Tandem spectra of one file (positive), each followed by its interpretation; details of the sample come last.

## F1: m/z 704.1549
(97.028, 0.10) [C5H5O2+] (112.053, 0.51) (200.990, 0.10) (208.118, 0.09) [C8H18NO5+] (227.069, 0.20) [C7H16O6P+] (291.044, 0.10) (331.984, 0.09) (352.091, 1.00) (353.073, 0.74) (592.016, 0.09)
Interpretation: Precursor ion composition C29H33F2NO15P+; no structure assigned. RT = 103 s

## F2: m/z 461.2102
(128.001, 0.04) (188.015, 0.03) (188.071, 0.06) [C11H10NO2+] (205.092, 0.04) (218.070, 0.04) (242.099, 1.00) [C9H17NNaO5+] (243.103, 0.17) (258.065, 0.05) (276.076, 0.13)
Interpretation: Ion formula C18H34N2NaO10+; adduct and structure open. RT = 164 s

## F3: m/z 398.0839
(119.008, 0.08) (136.063, 0.22) (148.997, 0.18) [C2H7NaO4P+] (158.046, 0.12) (213.126, 0.05) (250.094, 0.12) (263.031, 0.10) (272.076, 0.09) (290.086, 0.05) [C10H13N5NaO4+] (398.084, 1.00) [C12H18N5NaO7P+ (precursor)]
Interpretation: C12H18N5NaO7P+; most likely C12H18N5O7P as [M+Na]+. No structure assigned. Class: Purine nucleotides. RT = 181 s.
Structure candidates for C12H18N5O7P [M+Na]+, most likely first: CCOP(=O)(O)OCC1OC(n2cnc3c(N)ncnc32)C(O)C1O 30%; COP(=O)(OC)OCC1OC(n2cnc3c(N)ncnc32)C(O)C1O 15%; Nc1ncnc2c1ncn2C1OC(COP(=O)(O)CCO)C(O)C1O (in silico) 3%; not listed 52%

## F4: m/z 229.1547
(84.081, 0.05) [C5H10N+] (86.097, 0.42) [C5H12N+] (116.071, 0.73) [C5H10NO2+] (120.080, 0.03) (129.104, 0.03) (132.102, 0.05) [C6H14NO2+ (loss of C5H7NO)] (156.075, 0.03) (185.167, 0.03) (229.154, 1.00) [C11H21N2O3+ (precursor)]
Interpretation: C11H21N2O3+; most likely C11H20N2O3 as [M+H]+. No structure assigned. Class: Carboxylic acids and derivatives. RT = 201 s.
Structure candidates for C11H20N2O3 [M+H]+, most likely first: H-Ile-Pro-OH, CCC(C)C(N)C(=O)N1CCCC1C(=O)O 10%; Leucylproline, CC(C)CC(N)C(=O)N1CCCC1C(=O)O 10%; not listed 80%

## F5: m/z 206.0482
(86.006, 0.08) [C3H4NS+] (105.001, 0.03) (132.012, 0.70) [C4H6NO2S+ (loss of C3H6O2)] (132.048, 0.02) (133.014, 0.04) (160.042, 0.51) [C6H10NO2S+ (loss of CH2O2)] (161.047, 0.02) (188.069, 0.02) (206.048, 1.00) [C7H12NO4S+ (precursor)]
Interpretation: C7H12NO4S+; most likely C7H11NO4S as [M+H]+. No structure assigned. RT = 213 s.
Structure candidates for C7H11NO4S [M+H]+, most likely first: 2-ethoxycarbonyl-1,3-thiazolidine-4-carboxylic acid, CCOC(=O)C1NC(C(=O)O)CS1 18%; CC(C(=O)O)C1NC(C(=O)O)CS1 (in silico) 9%; not listed 73%

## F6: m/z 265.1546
(84.081, 0.05) [C5H10N+] (86.087, 0.04) (103.054, 0.06) [C8H7+] (120.081, 1.00) [C8H10N+] (130.090, 0.06) (143.118, 0.05) [C7H15N2O+] (183.150, 0.06) [C10H19N2O+ (loss of C4H2O2)] (206.047, 0.04) (255.117, 0.05) (265.155, 0.64) [C14H21N2O3+ (precursor)]
Interpretation: C14H21N2O3+; most likely C14H20N2O3 as [M+H]+. No structure assigned. RT = 215 s

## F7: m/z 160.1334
(86.098, 0.05) (97.101, 0.04) [C7H13+ (loss of CH5NO2)] (98.973, 0.18) (110.072, 0.06) (114.128, 1.00) [C7H16N+ (loss of CH2O2)] (115.131, 0.06) (124.036, 0.06) (142.072, 0.04) (154.948, 0.04) (160.133, 0.84) [C8H18NO2+ (precursor)]
Interpretation: Ion formula C8H18NO2+; adduct and structure open. RT = 221 s

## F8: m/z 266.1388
(85.028, 0.28) [C4H5O2+ acylcarnitine marker] (105.033, 0.02) [C7H5O+ benzoyl] (123.043, 0.01) [C7H7O2+ from *OC(=O)c1ccccc1] (144.102, 0.02) [C7H14NO2+] (207.066, 0.18) [C11H11O4+ from *CC(CC(=O)O)OC(=O)c1ccccc1] (208.069, 0.02) (266.138, 1.00) [C14H20NO4+ (precursor)]
Interpretation: Level 2: Benzoyl-carnitine | C14H20NO4 | [M]+ | C[N+](C)(C)CC(CC(=O)O)OC(=O)c1ccccc1. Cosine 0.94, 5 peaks. RT = 224 s

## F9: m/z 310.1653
(85.028, 0.26) [C4H5O2+] (86.097, 0.06) [C5H12N+] (120.081, 0.10) [C8H10N+] (121.064, 0.10) [C8H9O+] (129.102, 0.11) (144.106, 0.07) (242.148, 0.04) (251.087, 0.11) (308.206, 0.04) (310.165, 1.00) [C16H24NO5+ (precursor)]
Interpretation: Ion formula C16H24NO5+; adduct and structure open. RT = 225 s

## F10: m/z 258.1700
(85.028, 0.28) [C4H5O2+] (97.064, 0.03) [C6H9O+] (115.075, 0.02) [C6H11O2+] (123.081, 0.01) [C8H11O+] (129.101, 0.01) (144.102, 0.02) [C7H14NO2+] (171.111, 0.01) (199.097, 0.12) [C10H15O4+ (loss of C3H9N)] (200.102, 0.02) (258.171, 1.00) [C13H24NO4+ (precursor)]
Interpretation: Level 3: CAR 6:1 | C13H23NO4 | [M+H]+. RT = 229 s

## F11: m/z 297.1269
(86.097, 0.12) [C5H12N+] (104.053, 1.00) [C4H10NS+] (110.071, 0.17) (120.081, 0.43) [C8H10N+] (129.101, 0.10) (136.062, 0.14) [C7H8N2O+•] (166.087, 0.33) [C9H12NO2+] (278.114, 0.10) (295.095, 0.10) (297.130, 0.45) [C14H21N2O3S+ (precursor)]
Interpretation: C14H21N2O3S+; most likely C14H20N2O3S as [M+H]+. No structure assigned. RT = 236 s

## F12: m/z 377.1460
(172.087, 0.06) [C10H10N3+] (198.067, 0.04) [C11H8N3O+] (200.083, 0.02) (216.077, 0.03) (243.088, 0.27) (244.090, 0.04) (247.078, 0.01) (359.133, 0.01) (375.117, 0.01) (377.146, 1.00) [C17H21N4O6+ (precursor)]
Interpretation: C17H20N4O6, [M+H]+: Riboflavin or an isomer (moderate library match). Cc1cc2nc3c(O)nc(=O)nc-3n(CC(O)C(O)C(O)CO)c2cc1C. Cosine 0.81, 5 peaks. RT = 237 s

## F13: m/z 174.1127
(86.096, 0.66) [C5H12N+ (loss of C3H4O3)] (87.099, 0.05) (127.042, 0.07) (128.108, 1.00) [C7H14NO+ (loss of CH2O2)] (132.103, 0.89) [C6H14NO2+ (loss of C2H2O)] (133.103, 0.10) (155.010, 0.05) (156.100, 0.10) (157.104, 0.08) (174.111, 0.52) [C8H16NO3+ (precursor)]
Interpretation: Neutral formula C8H15NO3 ([M+H]+); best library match N-acetyl-l-leucine, SMILES CC(=O)NC(CC(C)C)C(=O)O. Isomers are not excluded. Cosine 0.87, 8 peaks. RT = 239 s

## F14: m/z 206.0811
(118.064, 0.37) (130.065, 0.47) [C9H8N+ indolylmethyl (quinolinium)] (132.082, 0.10) (143.072, 0.09) [C10H9N+•] (146.061, 0.16) [C9H8NO+ (loss of C2H4O2)] (160.076, 0.52) [C10H10NO+ (loss of CH2O2)] (170.062, 0.16) (188.070, 0.38) (189.075, 0.09) (206.081, 1.00) [C11H12NO3+ (precursor)]
Interpretation: Indolelactic acid, C11H11NO3, [M+H]+, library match (level 2). SMILES [nH]1cc(CC(O)C(=O)O)c2ccccc12. RT = 257 s

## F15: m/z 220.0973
(79.054, 0.02) [C6H7+] (130.066, 0.04) (131.048, 0.05) (144.081, 0.02) [C10H10N+ (loss of C2H4O3)] (146.095, 0.07) (156.080, 0.04) [C11H10N+ (loss of CH2O2 + H2O)] (174.091, 0.35) [C11H12NO+ (loss of CH2O2)] (175.094, 0.06) (216.067, 0.02) (220.097, 1.00) [C12H14NO3+ (precursor)]
Interpretation: Ion formula C12H14NO3+; adduct and structure open. RT = 259 s

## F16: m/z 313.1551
(81.069, 0.05) (99.081, 0.08) [C6H11O+] (120.081, 1.00) [C8H10N+] (121.083, 0.06) (166.087, 0.11) [C9H12NO2+] (257.145, 0.04) (313.154, 0.27) [C18H21N2O3+ (precursor)]
Interpretation: [M+H]+ of C18H20N2O3: Phe-Phe, NC(Cc1ccccc1)C(=O)NC(Cc1ccccc1)C(=O)O, or an isomer much like it. Class: Carboxylic acids and derivatives. RT = 260 s.
Structure candidates for C18H20N2O3 [M+H]+, most likely first: Phe-Phe, NC(Cc1ccccc1)C(=O)NC(Cc1ccccc1)C(=O)O 93%; not listed 7%

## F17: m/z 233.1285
(130.065, 0.09) [C9H8N+ indolylmethyl (quinolinium)] (132.081, 0.19) [C9H10N+ from *Cc1c[nH]c2ccccc12] (143.074, 0.14) [C10H9N+•] (144.079, 0.12) (159.092, 0.27) [C10H11N2+ tryptophan immonium] (170.059, 0.04) (174.092, 0.21) [C11H12NO+ (loss of C2H5NO)] (216.102, 1.00) [C13H14NO2+ (loss of NH3)] (217.103, 0.11) (233.129, 0.38) [C13H17N2O2+ (precursor)]
Interpretation: Putatively Tryptophan ethyl ester (C13H16N2O2, [M+H]+): CCOC(=O)C(N)Cc1c[nH]c2ccccc12. RT = 263 s

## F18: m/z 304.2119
(85.028, 0.14) [C4H5O2+] (86.031, 0.01) (97.101, 0.01) [C7H13+] (103.039, 0.01) [C4H7O3+] (125.096, 0.02) [C8H13O+] (144.102, 0.02) [C7H14NO2+] (145.049, 0.04) [C6H9O4+] (227.128, 0.02) [C12H19O4+ (loss of C3H11NO)] (245.139, 0.02) [C12H21O5+ (loss of C3H9N)] (304.212, 1.00) [C15H30NO5+ (precursor)]
Interpretation: acylcarnitine; CAR 8:0;O; C15H29NO5; [M+H]+. RT = 267 s

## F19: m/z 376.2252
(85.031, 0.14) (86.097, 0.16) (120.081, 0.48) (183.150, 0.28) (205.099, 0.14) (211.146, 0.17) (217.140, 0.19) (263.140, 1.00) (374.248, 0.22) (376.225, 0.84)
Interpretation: Unknown. RT = 275 s

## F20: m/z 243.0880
(120.080, 0.01) (145.074, 0.01) (170.073, 0.02) (172.088, 0.13) [C10H10N3+ (loss of C2HNO2)] (173.090, 0.02) (198.067, 0.12) [C11H8N3O+ (loss of CH3NO)] (199.068, 0.01) (216.078, 0.08) (217.076, 0.01) (243.088, 1.00) [C12H11N4O2+ (precursor)]
Interpretation: C12H10N4O2, seen as [M+H]+. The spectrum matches lumichrome, c12cc(C)c(C)cc1nc1c(=O)[nH]c(=O)[nH]c1n2 (MSI level 2). Stereochemistry is not determined. RT = 282 s

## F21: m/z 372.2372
(85.027, 0.12) (120.080, 0.06) [C8H10N+] (125.095, 0.05) [C8H13O+] (133.106, 0.05) (144.102, 0.07) [C7H14NO2+] (146.115, 0.08) (159.093, 0.05) (169.122, 0.07) [C10H17O2+] (370.224, 0.06) (372.239, 1.00) [C19H34NO6+ (precursor)]
Interpretation: Fragments are those of a acylcarnitine. Mass fits CAR 12:2;O2, C19H33NO6, as [M+H]+. Only the carbons, unsaturation and extra oxygens of the chain are known. RT = 284 s

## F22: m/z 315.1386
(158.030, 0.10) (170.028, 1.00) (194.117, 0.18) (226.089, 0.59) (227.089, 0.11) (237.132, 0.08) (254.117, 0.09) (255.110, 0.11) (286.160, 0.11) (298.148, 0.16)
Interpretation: Unknown. RT = 285 s

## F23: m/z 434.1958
(86.096, 0.12) [C5H12N+] (127.112, 0.13) [C8H15O+] (129.102, 0.12) [C6H13N2O+] (159.084, 0.35) [C8H15OS+] (179.049, 0.19) (202.127, 0.15) (287.144, 0.29) [C13H23N2O3S+] (305.152, 0.40) [C13H25N2O4S+] (359.165, 0.11) [C16H27N2O5S+ (loss of C2H5NO2)] (434.194, 1.00) [C18H32N3O7S+ (precursor)]
Interpretation: C18H32N3O7S+; most likely C18H31N3O7S as [M+H]+. No structure assigned. Class: Carboxylic acids and derivatives. RT = 287 s.
Structure candidates for C18H31N3O7S [M+H]+, most likely first: CCCCCC(=O)CCSCC(NC(=O)CCC(N)C(=O)O)C(=O)NCC(=O)O (in silico) 19%; not listed 81%

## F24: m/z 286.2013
(85.029, 0.31) [C4H5O2+] (125.094, 0.04) (144.104, 0.04) (192.996, 0.02) (201.100, 0.03) (225.106, 0.03) (227.128, 0.10) [C12H19O4+ (loss of C3H9N)] (229.143, 0.05) [C12H21O4+ (loss of C3H7N)] (257.078, 0.03) (286.202, 1.00) [C15H28NO4+ (precursor)]
Interpretation: Ion formula C15H28NO4+; adduct and structure open. RT = 303 s

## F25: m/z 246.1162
(104.997, 0.03) (125.097, 0.03) [C8H13O+] (142.123, 0.26) [C8H16NO+] (143.126, 0.05) (154.124, 0.12) [C9H16NO+ (loss of C2H4O2S)] (166.135, 0.03) (173.030, 0.03) (218.118, 0.07) (228.105, 0.19) [C11H18NO2S+ (loss of H2O)] (246.116, 1.00) [C11H20NO3S+ (precursor)]
Interpretation: Ion formula C11H20NO3S+; adduct and structure open. RT = 324 s

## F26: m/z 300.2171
(85.028, 0.27) [C4H5O2+] (97.102, 0.03) [C7H13+] (139.111, 0.05) [C9H15O+] (144.102, 0.04) [C7H14NO2+] (157.051, 0.05) (181.981, 0.03) (235.165, 0.02) (241.143, 0.16) [C13H21O4+ (loss of C3H9N)] (242.149, 0.02) (300.218, 1.00) [C16H30NO4+ (precursor)]
Interpretation: acylcarnitine; CAR 9:1; C16H29NO4; [M+H]+. Double-bond position and branching are not determined. RT = 329 s

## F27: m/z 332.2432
(85.028, 0.16) [C4H5O2+] (86.032, 0.01) (135.116, 0.01) (144.101, 0.02) (145.050, 0.05) [C6H9O4+] (153.128, 0.01) [C10H17O+] (255.158, 0.02) (273.171, 0.02) [C14H25O5+ (loss of C3H9N)] (332.243, 1.00) [C17H34NO5+ (precursor)]
Interpretation: acylcarnitine; CAR 10:0;O; C17H33NO5; [M+H]+. Only the carbons, unsaturation and extra oxygens of the chain are known. RT = 332 s

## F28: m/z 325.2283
(85.028, 0.19) (86.096, 0.34) [C5H12N+] (91.054, 0.10) [C7H7+] (165.092, 0.27) (183.104, 0.32) [C13H13N+•] (233.165, 0.49) [C14H21N2O+ (loss of C7H8)] (234.168, 0.08) (267.121, 0.23) (268.127, 0.07) (325.227, 1.00) [C21H29N2O+ (precursor)]
Interpretation: Ion formula C21H29N2O+; adduct and structure open. RT = 334 s

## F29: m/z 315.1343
(211.086, 0.11) (212.094, 0.10) [C13H12N2O+•] (227.119, 0.10) [C14H15N2O+ (loss of C3H4O3)] (240.090, 0.64) [C14H12N2O2+•] (255.112, 0.55) [C15H15N2O2+ (loss of C2H4O2)] (256.114, 0.12) (297.123, 1.00) [C17H17N2O3+ (loss of H2O)] (298.127, 0.25) (313.222, 0.20) (315.134, 0.79) [C17H19N2O4+ (precursor)]
Interpretation: C17H19N2O4+; most likely C17H18N2O4 as [M+H]+. No structure assigned. RT = 336 s

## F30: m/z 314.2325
(85.029, 0.19) [C4H5O2+] (97.066, 0.02) [C6H9O+] (109.101, 0.01) [C8H13+] (135.116, 0.02) [C10H15+] (153.127, 0.05) [C10H17O+] (255.160, 0.06) [C14H23O4+ (loss of C3H9N)] (298.269, 0.02) (312.156, 0.01) (312.217, 0.03) (314.233, 1.00) [C17H32NO4+ (precursor)]
Interpretation: Level 3: CAR 10:1 | C17H31NO4 | [M+H]+. Double-bond position and branching are not determined. RT = 346 s

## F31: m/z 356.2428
(85.029, 0.06) [C4H5O2+] (135.118, 0.13) (144.101, 0.14) (153.126, 0.14) (160.075, 0.06) [C10H10NO+] (281.224, 0.07) (311.069, 0.06) (341.247, 0.12) (354.268, 0.07) (356.242, 1.00) [C19H34NO5+ (precursor)]
Interpretation: acylcarnitine; CAR 12:2;O; C19H33NO5; [M+H]+. RT = 351 s

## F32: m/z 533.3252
(126.021, 0.12) (319.243, 0.19) (337.252, 0.42) (462.269, 1.00) [C26H40NO4S+ (loss of H9NO3)] (463.270, 0.32) (480.276, 0.35) (498.287, 0.41) [C26H44NO6S+ (loss of H2O + NH3)] (516.299, 0.44) [C26H46NO7S+ (loss of NH3)] (517.303, 0.13) (533.326, 0.19) [C26H49N2O7S+ (precursor)]
Interpretation: Formula C26H45NO7S, ion [M+NH4]+. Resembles Taurocholic acid (CC(CCC(=O)NCCS(=O)(=O)O)C1CCC2C3C(O)CC4CC(O)CCC4(C)C3CC(O)C12C) but not peak for peak; possibly an isomer. RT = 355 s

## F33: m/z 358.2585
(81.069, 0.05) [C6H9+] (85.028, 0.31) [C4H5O2+] (95.087, 0.02) [C7H11+] (137.132, 0.05) [C10H17+] (144.102, 0.03) [C7H14NO2+] (145.051, 0.03) (155.143, 0.05) [C10H19O+] (161.132, 0.02) [C12H17+] (179.143, 0.03) [C12H19O+] (358.259, 1.00) [C19H36NO5+ (precursor)]
Interpretation: [M+H]+ of CAR 12:1;O, C19H35NO5 (rule-based lipid annotation). The places of the oxygens and of any double bond are not determined. RT = 362 s

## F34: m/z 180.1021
(96.080, 0.03) [C6H10N+ (loss of C4H4O2)] (97.091, 0.03) (107.085, 0.02) (124.077, 0.05) [C7H10NO+ (loss of C3H4O)] (140.003, 0.06) (152.071, 0.72) [C8H10NO2+ (loss of C2H4)] (153.076, 0.05) (164.998, 0.02) (180.102, 1.00) [C10H14NO2+ (precursor)]
Interpretation: Ion formula C10H14NO2+; adduct and structure open. RT = 369 s

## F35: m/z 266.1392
(136.044, 0.21) (150.056, 0.68) [C8H8NO2+] (151.062, 0.27) [C8H9NO2+•] (163.121, 0.12) (173.052, 0.11) (179.094, 0.89) [C10H13NO2+•] (180.096, 0.17) (220.129, 0.32) (221.132, 0.15) (266.138, 1.00) [C14H20NO4+ (precursor)]
Interpretation: Ion formula C14H20NO4+; adduct and structure open. RT = 372 s

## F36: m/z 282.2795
(81.070, 0.15) [C6H9+] (95.091, 0.05) (97.102, 0.06) [C7H13+] (132.011, 0.04) (185.078, 0.04) (247.239, 0.04) (263.161, 0.10) (264.269, 0.48) [C18H34N+ (loss of H2O)] (265.267, 0.08) (282.278, 1.00) [C18H36NO+ (precursor)]
Interpretation: Ion formula C18H36NO+; adduct and structure open. RT = 375 s

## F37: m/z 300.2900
(81.070, 0.02) [C6H9+] (95.086, 0.03) [C7H11+] (109.102, 0.02) [C8H13+] (264.270, 0.36) [C18H34N+ (loss of 2 H2O)] (265.271, 0.08) (282.280, 0.38) [C18H36NO+ (loss of H2O)] (283.284, 0.06) (300.290, 1.00) [C18H38NO2+ (precursor)]
Interpretation: C18H38NO2+; most likely C18H37NO2 as [M+H]+. No structure assigned. RT = 376 s

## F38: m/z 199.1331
(85.064, 0.09) [C5H9O+] (111.044, 0.27) [C6H7O2+ (loss of C5H12O)] (121.863, 0.10) (127.075, 0.09) [C7H11O2+ (loss of C4H8O)] (140.002, 0.16) (163.115, 0.16) (181.122, 1.00) [C11H17O2+ (loss of H2O)] (195.013, 0.09) (196.069, 0.10) (199.133, 0.27) [C11H19O3+ (precursor)]
Interpretation: Ion formula C11H19O3+; adduct and structure open. RT = 379 s

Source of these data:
MS platform: maXis
Study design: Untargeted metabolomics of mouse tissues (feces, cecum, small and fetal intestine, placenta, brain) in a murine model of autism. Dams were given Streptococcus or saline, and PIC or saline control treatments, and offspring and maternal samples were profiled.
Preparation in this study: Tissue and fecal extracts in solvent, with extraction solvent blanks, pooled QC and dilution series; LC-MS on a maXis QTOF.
Run type: pooled QC
Data set: CalTech murine model autism study
Keywords: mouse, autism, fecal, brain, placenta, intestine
